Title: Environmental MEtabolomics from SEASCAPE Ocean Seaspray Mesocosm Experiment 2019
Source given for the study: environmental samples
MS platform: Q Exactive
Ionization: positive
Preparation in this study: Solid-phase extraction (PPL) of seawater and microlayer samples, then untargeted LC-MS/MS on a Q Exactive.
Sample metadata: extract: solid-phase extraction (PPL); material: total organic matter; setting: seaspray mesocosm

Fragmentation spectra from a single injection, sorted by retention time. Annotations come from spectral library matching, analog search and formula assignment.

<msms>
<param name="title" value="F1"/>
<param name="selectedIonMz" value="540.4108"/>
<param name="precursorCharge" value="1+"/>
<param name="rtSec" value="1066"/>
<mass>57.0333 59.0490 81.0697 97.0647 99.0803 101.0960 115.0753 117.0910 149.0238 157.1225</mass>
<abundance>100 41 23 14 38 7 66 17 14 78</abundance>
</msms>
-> Ion C27H58NO9+, likely [M+NH4]+ of C27H54O9; structure open. (p = 0.90).
Peak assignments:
57.0333 C3H5O+
59.0490 C3H7O+
81.0697 C6H9+
97.0647 C6H9O+
99.0803 C6H11O+
101.0960 C6H13O+
115.0753 C6H11O2+
117.0910 C6H13O2+
149.0238 C8H5O3+
157.1225 C9H17O2+
Candidates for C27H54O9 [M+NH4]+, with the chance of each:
C=CCOCC(C)OCC(C)OCC(C)OCC(C)OCC(C)OCC(C)OCC(C)OCC(C)O (in silico) (0.19)
C=CCOC(C)COC(C)COC(C)COC(C)COC(C)COC(C)COC(C)COC(C)CO (in silico) (0.03)
not listed (0.78)

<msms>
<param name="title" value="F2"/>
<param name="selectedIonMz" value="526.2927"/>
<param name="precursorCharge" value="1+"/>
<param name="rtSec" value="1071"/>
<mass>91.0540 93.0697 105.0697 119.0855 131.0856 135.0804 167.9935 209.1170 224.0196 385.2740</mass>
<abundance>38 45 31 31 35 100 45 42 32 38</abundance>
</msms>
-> Lipid: LPE 22:6 (C27H44NO7P, [M+H]+).
Peak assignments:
91.0540 C7H7+
93.0697 C7H9+
105.0697 C8H9+
119.0855 C9H11+
131.0856 C10H11+
135.0804 C9H11O+
209.1170 C12H17O3+
385.2740 C25H37O3+

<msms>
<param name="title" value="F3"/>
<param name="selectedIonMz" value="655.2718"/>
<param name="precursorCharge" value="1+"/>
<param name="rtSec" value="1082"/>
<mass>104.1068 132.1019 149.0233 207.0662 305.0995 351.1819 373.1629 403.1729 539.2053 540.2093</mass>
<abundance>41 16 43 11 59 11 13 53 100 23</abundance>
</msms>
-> Ion C33H44NaO12+, likely [M+Na]+ of C33H44O12; structure open. (p = 0.92).
Peak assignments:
149.0233 C8H5O3+
305.0995 C14H18NaO6+
373.1629 C19H26NaO6+
403.1729 C20H28NaO7+

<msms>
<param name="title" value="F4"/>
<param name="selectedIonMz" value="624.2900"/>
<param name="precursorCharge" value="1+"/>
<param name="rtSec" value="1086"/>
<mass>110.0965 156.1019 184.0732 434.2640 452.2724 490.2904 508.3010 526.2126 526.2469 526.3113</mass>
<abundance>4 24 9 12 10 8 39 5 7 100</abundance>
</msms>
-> No confident match or formula.

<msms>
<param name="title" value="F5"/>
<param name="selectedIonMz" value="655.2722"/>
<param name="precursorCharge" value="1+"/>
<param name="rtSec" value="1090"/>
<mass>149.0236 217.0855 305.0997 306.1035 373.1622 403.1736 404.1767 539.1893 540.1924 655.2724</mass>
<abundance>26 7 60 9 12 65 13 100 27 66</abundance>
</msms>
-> Ion C33H44NaO12+, likely [M+Na]+ of C33H44O12; structure open. (p = 0.95).
Peak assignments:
149.0236 C8H5O3+
217.0855 C13H13O3+
305.0997 C14H18NaO6+
373.1622 C19H26NaO6+
403.1736 C20H28NaO7+
539.1893 C27H32NaO10+
655.2724 C33H44NaO12+ precursor

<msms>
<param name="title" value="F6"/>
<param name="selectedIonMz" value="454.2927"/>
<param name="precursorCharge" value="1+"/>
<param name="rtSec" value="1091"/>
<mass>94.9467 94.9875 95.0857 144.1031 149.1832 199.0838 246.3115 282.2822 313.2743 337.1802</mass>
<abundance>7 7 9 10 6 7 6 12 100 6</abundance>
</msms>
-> Lipid: LPE 16:0 (C21H44NO7P, [M+H]+). The spectrum gives chain length, not branching or attachment site.
Peak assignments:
95.0857 C7H11+
313.2743 C19H37O3+

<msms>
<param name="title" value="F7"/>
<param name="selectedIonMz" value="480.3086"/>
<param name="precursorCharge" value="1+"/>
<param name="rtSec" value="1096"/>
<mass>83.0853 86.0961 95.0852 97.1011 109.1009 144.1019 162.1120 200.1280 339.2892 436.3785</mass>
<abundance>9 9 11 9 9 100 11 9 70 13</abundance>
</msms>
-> [M+H]+ of LPE 18:1, C23H46NO7P (rule-based lipid annotation). The chain is known only by its carbons and double bonds.
Peak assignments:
83.0853 C6H11+
95.0852 C7H11+
97.1011 C7H13+
109.1009 C8H13+
144.1019 C7H14NO2+
162.1120 C7H16NO3+
200.1280 C10H18NO3+
339.2892 C21H39O3+

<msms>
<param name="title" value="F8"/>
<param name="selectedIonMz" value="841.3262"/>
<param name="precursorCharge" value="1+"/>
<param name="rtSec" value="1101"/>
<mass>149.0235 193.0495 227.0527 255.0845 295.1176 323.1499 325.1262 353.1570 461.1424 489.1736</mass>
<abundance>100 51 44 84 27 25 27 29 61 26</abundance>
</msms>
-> Unassigned.

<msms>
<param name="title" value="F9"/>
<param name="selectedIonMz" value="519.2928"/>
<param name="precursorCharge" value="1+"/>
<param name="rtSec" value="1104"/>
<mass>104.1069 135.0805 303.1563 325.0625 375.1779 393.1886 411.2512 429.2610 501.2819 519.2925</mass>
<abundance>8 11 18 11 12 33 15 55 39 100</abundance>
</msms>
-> Ion C27H44NaO8+, likely [M+Na]+ of C27H44O8; structure open. (p = 0.96).
Peak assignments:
135.0805 C9H11O+
303.1563 C16H24NaO4+
375.1779 C19H28NaO6+
393.1886 C19H30NaO7+
411.2512 C24H36NaO4+
429.2610 C24H38NaO5+ (C3H6O3 lost)
501.2819 C27H42NaO7+ (H2O lost)
519.2925 C27H44NaO8+ precursor

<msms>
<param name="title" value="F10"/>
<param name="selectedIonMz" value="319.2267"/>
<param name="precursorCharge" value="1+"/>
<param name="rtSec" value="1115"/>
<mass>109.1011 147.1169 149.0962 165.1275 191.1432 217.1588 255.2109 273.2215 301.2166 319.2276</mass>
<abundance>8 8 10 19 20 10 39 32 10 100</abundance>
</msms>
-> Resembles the [M+H-H2O]+ spectrum of 7-hydroxy-1,4a-dimethyl-9-oxo-7-propan-2-yl-2,3,4,4b,5,6,10,10a-octahydrophenanthrene-1-carboxylic acid (CC(C)C1(O)C=C2C(=O)CC3C(C)(C(=O)O)CCCC3(C)C2CC1, m/z 317.2111); the precursor differs by +H2. 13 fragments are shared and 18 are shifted. Ion formula C20H31O3+. Most simply two more hydrogens (a reduced form), position undetermined. The formula is firmer than the structure.
Peak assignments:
109.1011 C8H13+
147.1169 C11H15+
149.0962 C10H13O+
165.1275 C11H17O+
191.1432 C13H19O+
217.1588 C15H21O+
255.2109 C19H27+ (CH2O2 + H2O lost)
273.2215 C19H29O+ (CH2O2 lost)
301.2166 C20H29O2+ (H2O lost)
319.2276 C20H31O3+ precursor

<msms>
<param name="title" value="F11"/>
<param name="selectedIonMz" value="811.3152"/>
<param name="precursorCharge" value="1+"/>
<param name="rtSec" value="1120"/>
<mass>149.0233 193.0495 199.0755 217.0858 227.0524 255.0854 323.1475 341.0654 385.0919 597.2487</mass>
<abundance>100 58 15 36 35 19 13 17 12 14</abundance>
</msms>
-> Unassigned.

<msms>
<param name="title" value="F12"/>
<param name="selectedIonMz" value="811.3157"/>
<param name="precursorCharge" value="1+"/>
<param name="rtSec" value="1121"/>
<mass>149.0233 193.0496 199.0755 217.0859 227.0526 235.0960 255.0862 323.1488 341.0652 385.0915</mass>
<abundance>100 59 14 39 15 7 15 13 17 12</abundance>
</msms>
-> Unknown.

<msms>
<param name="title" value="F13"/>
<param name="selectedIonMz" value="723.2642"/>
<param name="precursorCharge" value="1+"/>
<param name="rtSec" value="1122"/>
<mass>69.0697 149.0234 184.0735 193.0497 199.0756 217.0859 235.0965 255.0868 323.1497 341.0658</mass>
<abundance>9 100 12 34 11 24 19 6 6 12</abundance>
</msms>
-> Unknown.

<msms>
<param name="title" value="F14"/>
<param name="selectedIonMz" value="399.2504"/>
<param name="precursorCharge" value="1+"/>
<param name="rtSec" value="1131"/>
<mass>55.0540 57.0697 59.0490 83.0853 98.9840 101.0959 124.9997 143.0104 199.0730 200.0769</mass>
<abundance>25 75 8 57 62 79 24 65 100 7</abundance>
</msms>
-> Level 2: Tri(butoxyethyl)phosphate | C18H39O7P | [M+H]+ | CCCCOCCOP(=O)(OCCOCCCC)OCCOCCCC. Class: Organic acids and derivatives / Organic phosphoric acids and derivatives.
Peak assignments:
55.0540 C4H7+
57.0697 C4H9+
59.0490 C3H7O+
83.0853 C6H11+
98.9840 H4O4P+
101.0959 C6H13O+
124.9997 C2H6O4P+
143.0104 C2H8O5P+
199.0730 C6H16O5P+

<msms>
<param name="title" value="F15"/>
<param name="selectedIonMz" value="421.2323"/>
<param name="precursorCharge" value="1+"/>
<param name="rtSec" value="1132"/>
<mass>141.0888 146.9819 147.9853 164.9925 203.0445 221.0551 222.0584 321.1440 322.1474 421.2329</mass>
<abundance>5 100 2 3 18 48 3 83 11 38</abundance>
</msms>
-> Ion C18H39NaO7P+, likely [M+Na]+ of C18H39O7P; structure open. Likely class: Organic phosphoric acids and derivatives. (p = 1.00).
Peak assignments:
141.0888 C6H14NaO2+
146.9819 C2H5NaO4P+
203.0445 C6H13NaO4P+
221.0551 C6H15NaO5P+
321.1440 C12H27NaO6P+
421.2329 C18H39NaO7P+ precursor
Candidates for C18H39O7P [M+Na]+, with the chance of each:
Tri(butoxyethyl)phosphate, CCCCOCCOP(=O)(OCCOCCCC)OCCOCCCC (0.17)
not listed (0.83)

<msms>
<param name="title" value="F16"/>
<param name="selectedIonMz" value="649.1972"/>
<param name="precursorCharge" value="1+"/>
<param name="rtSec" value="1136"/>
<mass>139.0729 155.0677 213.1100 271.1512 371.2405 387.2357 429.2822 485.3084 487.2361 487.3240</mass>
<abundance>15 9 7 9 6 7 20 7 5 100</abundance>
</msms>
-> No annotation.

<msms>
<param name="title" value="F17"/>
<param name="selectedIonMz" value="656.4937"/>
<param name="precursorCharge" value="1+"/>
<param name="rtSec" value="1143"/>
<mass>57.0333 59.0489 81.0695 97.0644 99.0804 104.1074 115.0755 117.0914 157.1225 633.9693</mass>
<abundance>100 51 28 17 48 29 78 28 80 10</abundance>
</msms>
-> The ion is C33H70NO11+. Likely class: Organooxygen compounds. (p = 0.98).
Peak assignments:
57.0333 C3H5O+
59.0489 C3H7O+
81.0695 C6H9+
97.0644 C6H9O+
99.0804 C6H11O+
115.0755 C6H11O2+
117.0914 C6H13O2+
157.1225 C9H17O2+

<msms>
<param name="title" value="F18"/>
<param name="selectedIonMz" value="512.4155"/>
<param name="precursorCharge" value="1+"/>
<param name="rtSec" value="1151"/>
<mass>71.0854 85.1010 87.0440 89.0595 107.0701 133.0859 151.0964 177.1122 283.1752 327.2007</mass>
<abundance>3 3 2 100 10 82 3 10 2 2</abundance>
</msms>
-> Ion C26H58NO8+, likely [M+NH4]+ of C26H54O8; structure open. Likely class: Organooxygen compounds. (p = 0.94).
Peak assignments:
89.0595 C4H9O2+
107.0701 C4H11O3+
133.0859 C6H13O3+
177.1122 C8H17O4+
Candidates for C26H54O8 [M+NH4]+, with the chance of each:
Dodecylheptaglycol, CCCCCCCCCCCCOCCOCCOCCOCCOCCOCCOCCO (0.32)
CCCCCCCCCCC(C)OCCOCCOCCOCCOCCOCCOCCO (in silico) (0.04)
not listed (0.64)

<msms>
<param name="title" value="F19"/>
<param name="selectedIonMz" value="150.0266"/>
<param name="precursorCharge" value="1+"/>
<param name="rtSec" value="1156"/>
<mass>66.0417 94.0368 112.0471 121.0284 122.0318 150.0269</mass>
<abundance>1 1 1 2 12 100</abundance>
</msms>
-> Not annotated.

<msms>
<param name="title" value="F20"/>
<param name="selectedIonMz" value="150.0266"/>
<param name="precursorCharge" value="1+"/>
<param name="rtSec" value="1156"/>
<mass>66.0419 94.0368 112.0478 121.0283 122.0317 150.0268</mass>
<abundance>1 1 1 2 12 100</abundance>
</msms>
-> No annotation.

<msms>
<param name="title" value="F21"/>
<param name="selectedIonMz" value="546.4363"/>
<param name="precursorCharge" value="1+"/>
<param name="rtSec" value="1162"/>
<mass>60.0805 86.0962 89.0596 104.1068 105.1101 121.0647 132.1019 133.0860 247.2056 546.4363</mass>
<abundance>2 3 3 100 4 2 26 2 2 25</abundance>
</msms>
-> The ion is C30H60NO7+. Likely class: Organonitrogen compounds. (p = 0.98).
Peak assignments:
104.1068 C5H14NO+
132.1019 C6H14NO2+
546.4363 C30H60NO7+ precursor

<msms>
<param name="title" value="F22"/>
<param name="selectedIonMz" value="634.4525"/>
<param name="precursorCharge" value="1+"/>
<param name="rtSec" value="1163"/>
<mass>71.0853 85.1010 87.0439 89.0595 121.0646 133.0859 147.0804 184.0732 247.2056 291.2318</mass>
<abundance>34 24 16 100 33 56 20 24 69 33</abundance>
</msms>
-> C33H60O10, seen as [M+NH4]+. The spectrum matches Nonoxynol-9, CCCCCCCCCc1ccc(OCCOCCOCCOCCOCCOCCOCCOCCOCCO)cc1 (MSI level 2). Regioisomers cannot be ruled out by MS2. Compound class: Phenol ethers.
Peak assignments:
71.0853 C5H11+ from *CCCCC
85.1010 C6H13+ from *CCCCCC
87.0439 C4H7O2+
89.0595 C4H9O2+ from *CCOCCO
121.0646 C8H9O+
133.0859 C6H13O3+ from *CCOCCOCCO
147.0804 C10H11O+
247.2056 C17H27O+ from *CCOc1ccc(CCCCCCCCC)cc1
291.2318 C19H31O2+ from *CCOCCOc1ccc(CCCCCCCCC)cc1

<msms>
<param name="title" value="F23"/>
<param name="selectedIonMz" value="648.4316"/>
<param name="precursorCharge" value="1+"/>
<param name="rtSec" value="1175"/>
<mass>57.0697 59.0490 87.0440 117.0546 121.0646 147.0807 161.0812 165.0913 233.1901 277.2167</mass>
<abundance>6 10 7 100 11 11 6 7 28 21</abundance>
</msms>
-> Ion C33H62NO11+, likely [M+NH4]+ of C33H58O11; structure open. Likely class: Benzene and substituted derivatives. (p = 1.00).
Peak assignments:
57.0697 C4H9+
59.0490 C3H7O+
87.0440 C4H7O2+
117.0546 C5H9O3+
121.0646 C8H9O+
147.0807 C10H11O+
161.0812 C7H13O4+
165.0913 C10H13O2+
233.1901 C16H25O+
277.2167 C18H29O2+
Candidates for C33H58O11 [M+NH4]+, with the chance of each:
COC(=O)COCCOCCOCCOCCOCCOCCOCCOCCOc1ccc(C(C)(C)CC(C)(C)C)cc1 (in silico) (0.19)
CCCCCCCCc1ccc(OCCOCCOCCOCCOCCOCCOCCOCCOCC(=O)OC)cc1 (0.04)
not listed (0.77)

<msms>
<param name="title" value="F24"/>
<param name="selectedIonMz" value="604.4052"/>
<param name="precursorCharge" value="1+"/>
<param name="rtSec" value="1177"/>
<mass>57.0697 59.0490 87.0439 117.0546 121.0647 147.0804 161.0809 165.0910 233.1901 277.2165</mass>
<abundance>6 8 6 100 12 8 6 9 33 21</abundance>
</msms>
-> Ion C31H58NO10+, likely [M+NH4]+ of C31H54O10; structure open. Likely class: Benzene and substituted derivatives. (p = 1.00).
Peak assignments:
57.0697 C4H9+
59.0490 C3H7O+
87.0439 C4H7O2+
117.0546 C5H9O3+
121.0647 C8H9O+
147.0804 C10H11O+
161.0809 C7H13O4+
165.0910 C10H13O2+
233.1901 C16H25O+
277.2165 C18H29O2+
Candidates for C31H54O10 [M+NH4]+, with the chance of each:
COC(=O)COCCOCCOCCOCCOCCOCCOCCOc1ccc(C(C)(C)CC(C)(C)C)cc1 (in silico) (0.17)
CCCCCCCCc1ccc(OCCOCCOCCOCCOCCOCCOCCOCC(=O)OC)cc1 (0.10)
not listed (0.73)

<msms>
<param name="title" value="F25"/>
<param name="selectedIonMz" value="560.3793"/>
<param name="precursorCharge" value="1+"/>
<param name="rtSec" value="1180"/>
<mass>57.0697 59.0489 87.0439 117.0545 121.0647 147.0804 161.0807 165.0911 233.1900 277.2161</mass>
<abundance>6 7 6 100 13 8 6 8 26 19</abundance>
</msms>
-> Ion C29H54NO9+, likely [M+NH4]+ of C29H50O9; structure open. (p = 0.98).
Peak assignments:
57.0697 C4H9+
59.0489 C3H7O+
87.0439 C4H7O2+
117.0545 C5H9O3+
121.0647 C8H9O+
147.0804 C10H11O+
161.0807 C7H13O4+
165.0911 C10H13O2+
233.1900 C16H25O+
277.2161 C18H29O2+
Candidates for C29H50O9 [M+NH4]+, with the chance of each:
COC(=O)COCCOCCOCCOCCOCCOCCOc1ccc(C(C)(C)CC(C)(C)C)cc1 (in silico) (0.22)
CCCCCCCCc1ccc(OCCOCCOCCOCCOCCOCCOCC(=O)OC)cc1 (0.04)
not listed (0.74)

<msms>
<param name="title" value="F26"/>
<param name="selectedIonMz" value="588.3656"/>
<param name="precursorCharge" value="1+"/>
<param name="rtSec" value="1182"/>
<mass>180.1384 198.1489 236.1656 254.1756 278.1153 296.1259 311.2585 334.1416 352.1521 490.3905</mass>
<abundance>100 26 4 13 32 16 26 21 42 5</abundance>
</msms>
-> No annotation.

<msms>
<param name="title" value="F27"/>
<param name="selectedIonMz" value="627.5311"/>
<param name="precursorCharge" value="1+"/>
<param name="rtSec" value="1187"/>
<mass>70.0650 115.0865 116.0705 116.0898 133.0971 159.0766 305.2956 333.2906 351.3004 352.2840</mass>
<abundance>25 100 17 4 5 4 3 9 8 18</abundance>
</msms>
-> Ion C36H71N2O6+, likely [M+H]+ of C36H70N2O6; structure open. (p = 0.92).
Peak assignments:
70.0650 C4H8N+
115.0865 C5H11N2O+
116.0705 C5H10NO2+
133.0971 C5H13N2O2+
333.2906 C21H37N2O+
351.3004 C21H39N2O2+
352.2840 C21H38NO3+

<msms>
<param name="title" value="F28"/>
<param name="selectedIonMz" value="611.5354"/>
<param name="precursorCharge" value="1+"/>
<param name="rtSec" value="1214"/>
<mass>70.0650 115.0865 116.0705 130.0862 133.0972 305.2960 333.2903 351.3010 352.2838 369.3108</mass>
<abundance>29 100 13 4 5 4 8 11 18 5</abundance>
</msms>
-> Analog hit: a known compound | CCCCCCCCCCCCCCC(=O)OC(CCCCCCC)CCCCCCC(=O)NC(CCCN)C(=O)O | [M+H]+ | delta +14.0157 | +CH2. (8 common, 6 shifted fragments) Likely C36H70N2O5, observed as [M+H]+. The formula is firmer than the structure.
Peak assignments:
70.0650 C4H8N+
115.0865 C5H11N2O+
116.0705 C5H10NO2+
130.0862 C6H12NO2+
133.0972 C5H13N2O2+
333.2903 C21H37N2O+
351.3010 C21H39N2O2+
352.2838 C21H38NO3+
369.3108 C21H41N2O3+

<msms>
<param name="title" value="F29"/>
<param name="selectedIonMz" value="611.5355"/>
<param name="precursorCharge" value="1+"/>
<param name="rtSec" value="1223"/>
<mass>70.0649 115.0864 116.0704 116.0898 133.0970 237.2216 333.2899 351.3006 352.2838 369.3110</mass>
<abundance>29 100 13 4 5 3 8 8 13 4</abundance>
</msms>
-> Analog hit: a known compound | CCCCCCCCCCCCCCC(=O)OC(CCCCCCC)CCCCCCC(=O)NC(CCCN)C(=O)O | [M+H]+ | delta +14.0157 | +CH2. (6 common, 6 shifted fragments) Formula C36H70N2O5, [M+H]+. The link is tentative.
Peak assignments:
70.0649 C4H8N+
115.0864 C5H11N2O+
116.0704 C5H10NO2+
133.0970 C5H13N2O2+
237.2216 C16H29O+
333.2899 C21H37N2O+
351.3006 C21H39N2O2+
352.2838 C21H38NO3+
369.3110 C21H41N2O3+

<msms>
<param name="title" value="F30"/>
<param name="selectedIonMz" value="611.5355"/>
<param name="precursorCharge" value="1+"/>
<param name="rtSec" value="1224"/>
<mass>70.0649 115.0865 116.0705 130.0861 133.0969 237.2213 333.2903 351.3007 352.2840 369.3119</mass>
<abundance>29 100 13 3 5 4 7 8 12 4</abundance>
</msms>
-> Ion C36H71N2O5+, likely [M+H]+ of C36H70N2O5; structure open. Likely class: Carboxylic acids and derivatives. (p = 0.97).
Peak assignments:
70.0649 C4H8N+
115.0865 C5H11N2O+
116.0705 C5H10NO2+
133.0969 C5H13N2O2+
333.2903 C21H37N2O+
351.3007 C21H39N2O2+
352.2840 C21H38NO3+
Candidates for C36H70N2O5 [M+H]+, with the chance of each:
CCCCCCCCCCCCCCCC(=O)OC(CCCCCCC)CCCCCCC(=O)NC(CCCN)C(=O)O (0.09)
CCCCCCCCCCCCCCCC(=O)OC(CCCCCCCCCCCC)CC(=O)NC(CCCN)C(=O)O (in silico) (0.06)
not listed (0.85)

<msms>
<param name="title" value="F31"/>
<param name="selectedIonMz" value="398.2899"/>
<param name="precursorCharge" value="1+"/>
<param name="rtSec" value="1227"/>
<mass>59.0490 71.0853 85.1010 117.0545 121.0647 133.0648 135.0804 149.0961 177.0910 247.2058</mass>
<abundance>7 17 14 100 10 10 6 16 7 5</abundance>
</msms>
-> The ion is C22H40NO5+. (p = 1.00).
Peak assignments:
59.0490 C3H7O+
71.0853 C5H11+
85.1010 C6H13+
117.0545 C5H9O3+
121.0647 C8H9O+
133.0648 C9H9O+
135.0804 C9H11O+
149.0961 C10H13O+
177.0910 C11H13O2+
247.2058 C17H27O+

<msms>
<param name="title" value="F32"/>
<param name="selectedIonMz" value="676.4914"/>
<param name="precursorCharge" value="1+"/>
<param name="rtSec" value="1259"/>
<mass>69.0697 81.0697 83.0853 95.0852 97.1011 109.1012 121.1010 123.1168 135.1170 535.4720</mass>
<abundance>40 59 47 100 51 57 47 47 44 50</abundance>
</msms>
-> The ion is C36H71NO8P+. Likely class: Glycerophospholipids. (p = 1.00).
Peak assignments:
69.0697 C5H9+
81.0697 C6H9+
83.0853 C6H11+
95.0852 C7H11+
97.1011 C7H13+
109.1012 C8H13+
121.1010 C9H13+
123.1168 C9H15+
135.1170 C10H15+
535.4720 C34H63O4+

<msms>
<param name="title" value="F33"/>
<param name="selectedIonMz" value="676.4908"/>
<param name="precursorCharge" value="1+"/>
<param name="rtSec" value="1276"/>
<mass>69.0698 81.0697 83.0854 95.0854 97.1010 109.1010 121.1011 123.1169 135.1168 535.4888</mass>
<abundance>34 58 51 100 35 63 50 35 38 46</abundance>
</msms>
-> Ion C36H71NO8P+, likely [M+H]+ of C36H70NO8P; structure open. (p = 0.92).
Peak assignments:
69.0698 C5H9+
81.0697 C6H9+
83.0854 C6H11+
95.0854 C7H11+
97.1010 C7H13+
109.1010 C8H13+
121.1011 C9H13+
123.1169 C9H15+
135.1168 C10H15+

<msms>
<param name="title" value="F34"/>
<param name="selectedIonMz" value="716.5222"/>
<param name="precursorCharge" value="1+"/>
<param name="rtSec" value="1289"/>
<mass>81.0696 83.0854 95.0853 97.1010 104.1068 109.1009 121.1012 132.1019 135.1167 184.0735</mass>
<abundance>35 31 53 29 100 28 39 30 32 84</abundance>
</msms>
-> The ion is C39H75NO8P+. (p = 0.99).
Peak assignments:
81.0696 C6H9+
83.0854 C6H11+
95.0853 C7H11+
97.1010 C7H13+
104.1068 C5H14NO+
109.1009 C8H13+
121.1012 C9H13+
132.1019 C6H14NO2+
135.1167 C10H15+
184.0735 C5H15NO4P+

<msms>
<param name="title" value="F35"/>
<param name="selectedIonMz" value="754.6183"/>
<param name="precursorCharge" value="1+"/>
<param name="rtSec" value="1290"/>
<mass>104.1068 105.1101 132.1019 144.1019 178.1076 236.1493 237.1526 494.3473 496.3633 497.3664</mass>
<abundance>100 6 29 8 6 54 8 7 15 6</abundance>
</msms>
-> Ion formula probably C44H84NO8+.
Peak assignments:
104.1068 C5H14NO+
132.1019 C6H14NO2+
144.1019 C7H14NO2+
178.1076 C7H16NO4+
236.1493 C10H22NO5+
496.3633 C28H50NO6+

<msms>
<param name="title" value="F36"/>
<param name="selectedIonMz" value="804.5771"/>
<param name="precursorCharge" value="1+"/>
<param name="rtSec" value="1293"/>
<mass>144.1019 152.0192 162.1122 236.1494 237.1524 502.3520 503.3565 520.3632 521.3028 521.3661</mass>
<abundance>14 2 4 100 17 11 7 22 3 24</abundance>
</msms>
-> DGTS 40:10, C50H77NO7, [M+H]+; DGTS or DGTA betaine lipid by its class-specific fragments.
Peak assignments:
144.1019 C7H14NO2+
162.1122 C7H16NO3+
236.1494 C10H22NO5+
502.3520 C30H48NO5+
520.3632 C30H50NO6+

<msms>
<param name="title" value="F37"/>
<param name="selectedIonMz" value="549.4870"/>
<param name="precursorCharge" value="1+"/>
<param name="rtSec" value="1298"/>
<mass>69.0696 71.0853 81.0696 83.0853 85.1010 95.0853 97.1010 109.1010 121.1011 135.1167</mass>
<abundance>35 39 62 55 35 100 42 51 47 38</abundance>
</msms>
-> Ion C35H65O4+, likely [M+H-H2O]+ of C35H66O5; structure open. (p = 0.90).
Peak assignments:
69.0696 C5H9+
71.0853 C5H11+
81.0696 C6H9+
83.0853 C6H11+
85.1010 C6H13+
95.0853 C7H11+
97.1010 C7H13+
109.1010 C8H13+
121.1011 C9H13+
135.1167 C10H15+

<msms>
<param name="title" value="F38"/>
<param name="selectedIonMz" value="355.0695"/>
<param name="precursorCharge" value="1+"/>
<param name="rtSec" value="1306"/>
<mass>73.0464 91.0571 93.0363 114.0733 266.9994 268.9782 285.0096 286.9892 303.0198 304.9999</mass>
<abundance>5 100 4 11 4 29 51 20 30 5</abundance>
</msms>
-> Unassigned.
